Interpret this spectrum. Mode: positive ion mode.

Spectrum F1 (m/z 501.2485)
501.248 / 100 precursor
399.216 / 16 C24H31O5+
423.218 / 15 C26H31O5+ loss of C2H6O3
381.206 / 12 C24H29O4+
441.228 / 10 C26H33O6+ loss of C2H4O2
405.207 / 10 C26H29O4+ loss of C2H8O4
95.049 / 8 C6H7O+
363.195 / 7 C24H27O3+
459.239 / 6 C26H35O7+ loss of C2H2O
406.210 / 5
ID: Ion formula C28H37O8+; adduct and structure open. (p = 0.94). tR 4.3 min.

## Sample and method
Source: Homo sapiens
Acquired on: maXis impact HD
Extract: 90% ethanol-water
Method: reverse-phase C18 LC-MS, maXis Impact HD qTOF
Material: stool (fecal swab)
Title: American Gut Phase 1 - Metabolomics
Repository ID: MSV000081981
